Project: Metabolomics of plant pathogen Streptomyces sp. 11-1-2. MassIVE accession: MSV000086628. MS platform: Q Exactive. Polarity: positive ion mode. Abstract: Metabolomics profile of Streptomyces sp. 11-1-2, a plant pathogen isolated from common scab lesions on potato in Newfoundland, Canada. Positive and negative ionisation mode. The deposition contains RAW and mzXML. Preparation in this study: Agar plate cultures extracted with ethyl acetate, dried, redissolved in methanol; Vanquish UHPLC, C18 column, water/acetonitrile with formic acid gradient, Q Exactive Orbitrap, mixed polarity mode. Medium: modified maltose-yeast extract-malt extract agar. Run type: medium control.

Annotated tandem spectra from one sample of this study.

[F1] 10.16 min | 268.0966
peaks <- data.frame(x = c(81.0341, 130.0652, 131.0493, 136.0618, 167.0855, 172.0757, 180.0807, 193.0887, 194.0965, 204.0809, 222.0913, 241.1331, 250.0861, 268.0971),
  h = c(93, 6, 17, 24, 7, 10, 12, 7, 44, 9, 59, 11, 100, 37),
  annotation = c("C5H5O+", "C9H8N+", "C9H7O+", NA, "C13H11+", "C11H10NO+ (C5H4O2 lost)", "C13H10N+ (C3H4O3 lost)", NA, "C14H12N+ (C2H2O3 lost)", "C15H10N+ (CH2O2 + H2O lost)", "C15H12NO+ (CH2O2 lost)", NA, "C16H12NO2+ (H2O lost)", "precursor"))
Call: Ion formula C16H14NO3+; adduct and structure open. Confidence 1.00.

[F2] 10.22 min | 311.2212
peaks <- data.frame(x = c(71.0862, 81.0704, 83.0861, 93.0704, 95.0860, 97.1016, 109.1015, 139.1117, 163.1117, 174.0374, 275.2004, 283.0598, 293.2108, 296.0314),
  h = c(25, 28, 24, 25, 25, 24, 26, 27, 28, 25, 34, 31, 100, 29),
  annotation = c("C5H11+", "C6H9+", "C6H11+", "C7H9+", "C7H11+", "C7H13+", "C8H13+", "C9H15O+", "C11H15O+", NA, "C18H27O2+ (2 H2O lost)", NA, "C18H29O3+ (H2O lost)", NA))
Call: Ion formula C18H31O4+; adduct and structure open. Confidence 1.00.

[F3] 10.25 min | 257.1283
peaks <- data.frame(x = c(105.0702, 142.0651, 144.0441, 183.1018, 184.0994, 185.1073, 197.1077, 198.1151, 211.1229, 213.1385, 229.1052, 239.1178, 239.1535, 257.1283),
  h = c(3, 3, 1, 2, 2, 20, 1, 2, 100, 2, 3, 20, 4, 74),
  annotation = c(NA, NA, NA, NA, NA, "C12H13N2+ (C3H4O2 lost)", NA, NA, "C14H15N2+ (CH2O2 lost)", NA, NA, "C15H15N2O+ (H2O lost)", NA, "precursor"))
Call: Ion formula C15H17N2O2+; adduct and structure open. Confidence 1.00.

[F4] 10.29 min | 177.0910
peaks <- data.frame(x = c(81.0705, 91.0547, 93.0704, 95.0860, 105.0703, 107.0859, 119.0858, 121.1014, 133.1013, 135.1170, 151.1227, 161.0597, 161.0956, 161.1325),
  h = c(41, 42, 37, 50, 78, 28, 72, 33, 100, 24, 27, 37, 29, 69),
  annotation = c("C6H9+ (C5H4O2 lost)", "C7H7+ (C4H6O2 lost)", "C7H9+ (C4H4O2 lost)", "C7H11+ (C4H2O2 lost)", "C8H9+ (C3H4O2 lost)", "C8H11+ (C3H2O2 lost)", "C9H11+ (C2H2O2 lost)", "C9H13+ (C2O2 lost)", "C10H13+ (CO2 lost)", NA, NA, "C10H9O2+ (CH4 lost)", NA, NA))
Call: Ion formula C11H13O2+; adduct and structure open. Confidence 1.00.

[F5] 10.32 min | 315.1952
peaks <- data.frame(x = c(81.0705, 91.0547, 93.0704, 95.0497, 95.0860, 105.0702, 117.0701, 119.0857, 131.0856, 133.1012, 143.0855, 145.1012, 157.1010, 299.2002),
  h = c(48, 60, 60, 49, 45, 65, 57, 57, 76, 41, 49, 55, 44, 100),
  annotation = c("C6H9+", "C7H7+", "C7H9+", "C6H7O+", "C7H11+", "C8H9+", "C9H9+", "C9H11+", "C10H11+", "C10H13+", "C11H11+", "C11H13+", "C12H13+", NA))
Call: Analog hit: 4-Androsten-11beta-ol-3,17-dione | CC12CC(O)C3C(CCC4=CC(=O)CCC43C)C1CCC2=O | [M+H]+ | delta +12.0000 | +C. (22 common, 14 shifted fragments) Formula C20H26O3, [M+H]+. The link is tentative.

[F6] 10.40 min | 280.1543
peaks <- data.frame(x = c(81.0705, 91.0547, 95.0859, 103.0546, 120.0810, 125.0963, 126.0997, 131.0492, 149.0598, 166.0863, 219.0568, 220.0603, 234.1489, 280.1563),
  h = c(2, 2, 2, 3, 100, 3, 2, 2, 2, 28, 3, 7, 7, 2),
  annotation = c(NA, NA, NA, NA, "C8H10N+", NA, NA, NA, NA, "C9H12NO2+", NA, NA, "C14H20NO2+ (CH2O2 lost)", "precursor"))
Call: Ion formula C15H22NO4+; adduct and structure open. Confidence 1.00.

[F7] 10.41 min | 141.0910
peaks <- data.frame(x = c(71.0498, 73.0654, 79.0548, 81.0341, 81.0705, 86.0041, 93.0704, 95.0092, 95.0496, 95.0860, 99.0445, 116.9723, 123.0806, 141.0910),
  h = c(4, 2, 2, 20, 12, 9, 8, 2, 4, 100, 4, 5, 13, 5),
  annotation = c("C4H7O+ (C4H6O lost)", NA, NA, "C5H5O+ (C3H8O lost)", "C6H9+ (C2H4O2 lost)", NA, "C7H9+ (CH4O2 lost)", NA, "C6H7O+ (C2H6O lost)", "C7H11+ (CH2O2 lost)", "C5H7O2+ (C3H6 lost)", NA, "C8H11O+ (H2O lost)", "precursor"))
Call: Ion formula C8H13O2+; adduct and structure open. Confidence 1.00.

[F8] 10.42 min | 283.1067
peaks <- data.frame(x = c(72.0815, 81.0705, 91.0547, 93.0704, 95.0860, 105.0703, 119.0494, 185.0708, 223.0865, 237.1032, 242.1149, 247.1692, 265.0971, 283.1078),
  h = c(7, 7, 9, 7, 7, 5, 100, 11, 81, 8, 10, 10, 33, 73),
  annotation = c(NA, "C6H9+", "C7H7+", "C7H9+", NA, "C8H9+", "C8H7O+", "C11H9N2O+ (C5H6O2 lost)", "C14H11N2O+ (C2H4O2 lost)", "C15H13N2O+ (CH2O2 lost)", NA, NA, "C16H13N2O2+ (H2O lost)", "precursor"))
Call: Ion formula C16H15N2O3+; adduct and structure open. Confidence 0.96.

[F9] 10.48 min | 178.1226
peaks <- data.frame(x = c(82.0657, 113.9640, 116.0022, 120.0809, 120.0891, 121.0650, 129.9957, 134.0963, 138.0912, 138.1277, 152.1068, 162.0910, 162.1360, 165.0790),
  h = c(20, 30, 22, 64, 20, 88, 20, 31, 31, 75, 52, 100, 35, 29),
  annotation = c("C5H8N+ (C6H8O lost)", NA, NA, "C8H10N+ (C3H6O lost)", NA, "C8H9O+ (C3H7N lost)", NA, "C9H12N+ (C2H4O lost)", "C8H12NO+ (C3H4 lost)", NA, "C9H14NO+ (C2H2 lost)", "C10H12NO+ (CH4 lost)", NA, NA))
Call: Ion formula C11H16NO+; adduct and structure open. Confidence 0.99.

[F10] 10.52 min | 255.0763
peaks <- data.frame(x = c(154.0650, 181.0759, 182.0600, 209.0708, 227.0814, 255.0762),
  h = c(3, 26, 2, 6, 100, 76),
  annotation = c(NA, "C12H9N2+ (C2H2O3 lost)", NA, "C13H9N2O+ (CH2O2 lost)", "C13H11N2O2+ (CO lost)", "precursor"))
Call: Ion formula C14H11N2O3+; adduct and structure open. Confidence 1.00.

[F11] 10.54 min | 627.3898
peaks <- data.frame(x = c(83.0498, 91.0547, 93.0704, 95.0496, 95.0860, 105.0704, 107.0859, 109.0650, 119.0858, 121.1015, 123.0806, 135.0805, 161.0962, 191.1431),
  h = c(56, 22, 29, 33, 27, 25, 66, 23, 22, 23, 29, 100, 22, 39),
  annotation = c("C5H7O+", "C7H7+", "C7H9+", "C6H7O+", "C7H11+", "C8H9+", "C8H11+", "C7H9O+", "C9H11+", "C9H13+", "C8H11O+", "C9H11O+", "C11H13O+", "C13H19O+"))
Call: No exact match. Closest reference: carbenoxolone, CC1(C(=O)O)CCC2(C)CCC3(C)C(=CC(=O)C4C5(C)CCC(OC(=O)CCC(=O)O)C(C)(C)C5CCC43C)C2C1 ([M+H]+ 571.3629), shifted by +56.0262 (+C3H4O). 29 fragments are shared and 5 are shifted. That gives C37H54O8 ([M+H]+). Treat the relationship as a lead only.

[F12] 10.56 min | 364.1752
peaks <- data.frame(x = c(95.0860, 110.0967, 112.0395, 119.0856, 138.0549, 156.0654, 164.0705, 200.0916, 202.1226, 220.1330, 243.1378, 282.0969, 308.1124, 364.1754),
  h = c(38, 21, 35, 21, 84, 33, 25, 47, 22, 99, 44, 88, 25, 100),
  annotation = c("C7H11+", "C7H12N+", "C5H6NO2+", "C9H11+", "C7H8NO2+", "C7H10NO3+", "C9H10NO2+", "C9H14NO4+", "C13H16NO+", "C13H18NO2+", "C16H19O2+", "C13H16NO6+ (C6H10 lost)", "C15H18NO6+ (C4H8 lost)", "precursor"))
Call: Ion formula C19H26NO6+; adduct and structure open. Confidence 0.99.
